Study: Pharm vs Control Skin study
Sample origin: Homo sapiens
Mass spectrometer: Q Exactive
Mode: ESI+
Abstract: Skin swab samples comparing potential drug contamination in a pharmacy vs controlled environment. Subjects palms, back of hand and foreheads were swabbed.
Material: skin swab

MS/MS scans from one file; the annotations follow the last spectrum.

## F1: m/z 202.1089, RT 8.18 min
Dominant	161.083 [C8H9N4+ (C2H3N lost)]
Minor	77.924 / 120.056 [C6H6N3+ (C4H6N2 lost)] / 179.093 / 202.110 [C10H12N5+ (precursor)]
Trace	91.891 / 79.029 [C4H3N2+ (C6H9N3 lost)] / 102.045 / 119.031 / 61.067
## F2: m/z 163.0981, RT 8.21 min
Dominant	122.072 [C6H8N3+ (C2H3N lost)] / 54.034 [C3H4N+ (C5H7N3 lost)] / 163.098 [C8H11N4+ (precursor)]
Major	136.087 [C7H10N3+ (HCN lost)] / 82.053 / 81.045 [C4H5N2+ (C4H6N2 lost)] / 123.079
Minor	140.082 / 97.076 [C5H9N2+ (C3H2N2 lost)] / 105.034
## F3: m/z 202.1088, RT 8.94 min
Dominant	161.083 [C8H9N4+ (C2H3N lost)]
Minor	120.056 [C6H6N3+ (C4H6N2 lost)] / 202.109 [C10H12N5+ (precursor)]
Trace	179.093 / 93.045 [C5H5N2+ (C5H7N3 lost)] / 77.879 / 79.029 [C4H3N2+ (C6H9N3 lost)]
## F4: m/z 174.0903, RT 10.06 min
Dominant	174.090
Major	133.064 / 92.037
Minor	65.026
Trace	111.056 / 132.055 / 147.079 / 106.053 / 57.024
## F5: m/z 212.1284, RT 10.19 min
Dominant	212.128 [C11H18NO3+ (precursor)]
Major	110.097 [C7H12N+ (C4H6O3 lost)] / 153.091 [C9H13O2+ (C2H5NO lost)] / 111.081 [C7H11O+ (C4H7NO2 lost)] / 96.081 [C6H10N+ (C5H8O3 lost)] / 154.087 [C8H12NO2+ (C3H6O lost)]
Minor	152.107 [C9H14NO+ (C2H4O2 lost)] / 91.054 [C7H7+ (C4H11NO3 lost)] / 93.070 [C7H9+ (C4H9NO3 lost)] / 112.076 [C6H10NO+ (C5H8O2 lost)]
## F6: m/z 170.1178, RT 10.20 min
Dominant	111.081 [C7H11O+ (C2H5NO lost)]
Major	170.118 [C9H16NO2+ (precursor)] / 128.107 [C7H14NO+ (C2H2O lost)]
Minor	83.086 [C6H11+ (C3H5NO2 lost)]
Trace	60.045 [C2H6NO+ (C7H10O lost)] / 69.070 [C5H9+ (C4H7NO2 lost)] / 128.144 / 93.070 [C7H9+ (C2H7NO2 lost)]
## F7: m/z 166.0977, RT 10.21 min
Dominant	124.087 [C6H10N3+ (C2H2O lost)]
Minor	166.098 [C8H12N3O+ (precursor)] / 124.076 [C7H10NO+ (CH2N2 lost)] / 107.086 / 125.071 [C6H9N2O+ (C2H3N lost)]
Trace	107.049 [C7H7O+ (CH5N3 lost)] / 125.082
## F8: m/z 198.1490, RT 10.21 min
Dominant	198.149 [C11H20NO2+ (precursor)]
Major	121.101 [C9H13+ (C2H7NO2 lost)] / 139.112 [C9H15O+ (C2H5NO lost)]
Minor	138.128 [C9H16N+ (C2H4O2 lost)] / 100.076 [C5H10NO+ (C6H10O lost)] / 58.066 [C3H8N+ (C8H12O2 lost)] / 91.054 [C7H7+ (C4H13NO2 lost)] / 60.045 [C2H6NO+ (C9H14O lost)]
Trace	97.102 [C7H13+ (C4H7NO2 lost)] / 83.086 [C6H11+ (C5H9NO2 lost)]
## F9: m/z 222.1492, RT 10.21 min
Dominant	121.101 [C9H13+ (C4H7NO2 lost)] / 60.045 [C2H6NO+ (C11H14O lost)]
Major	222.149 [C13H20NO2+ (precursor)]
Minor	163.112 [C11H15O+ (C2H5NO lost)]
Trace	153.981 / 204.139 [C13H18NO+ (H2O lost)] / 123.080 / 175.962 / 102.055 [C4H8NO2+ (C9H12 lost)] / 154.989
## F10: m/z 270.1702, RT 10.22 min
Dominant	97.065 [C6H9O+ (C8H15NO3 lost)] / 270.171 [C14H24NO4+ (precursor)]
Minor	98.060 [C5H8NO+ (C9H16O3 lost)] / 151.113 [C10H15O+ (C4H9NO3 lost)] / 210.150 [C12H20NO2+ (C2H4O2 lost)] / 100.076 [C5H10NO+ (C9H14O3 lost)] / 58.066 [C3H8N+] / 96.081 [C6H10N+ (C8H14O4 lost)] / 193.123 [C12H17O2+ (C2H7NO2 lost)] / 111.081 [C7H11O+ (C7H13NO3 lost)]

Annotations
F1 (202.1089): Ion formula C10H12N5+; adduct and structure open.
F2 (163.0981): Ion formula C8H11N4+; adduct and structure open.
F3 (202.1088): Ion formula C10H12N5+; adduct and structure open. (p = 1.00)
F4 (174.0903): Unassigned.
F5 (212.1284): Ion formula C11H18NO3+; adduct and structure open.
F6 (170.1178): Ion formula C9H16NO2+; adduct and structure open.
F7 (166.0977): Ion formula C8H12N3O+; adduct and structure open. (p = 0.99)
F8 (198.1490): Ion formula C11H20NO2+; adduct and structure open.
Ranked candidates for C11H19NO2 [M+H]+: 1-acetyl-2,2,6,6-tetramethylpiperidin-4-one, CC(=O)N1C(C)(C)CC(=O)CC1(C)C 0.16; N-[2-(4-oxocyclohexyl)propan-2-yl]acetamide, CC(=O)NC(C)(C)C1CCC(=O)CC1 0.04; not listed 0.80
F9 (222.1492): Ion formula C13H20NO2+; adduct and structure open. (p = 0.99)
F10 (270.1702): Ion formula C14H24NO4+; adduct and structure open.
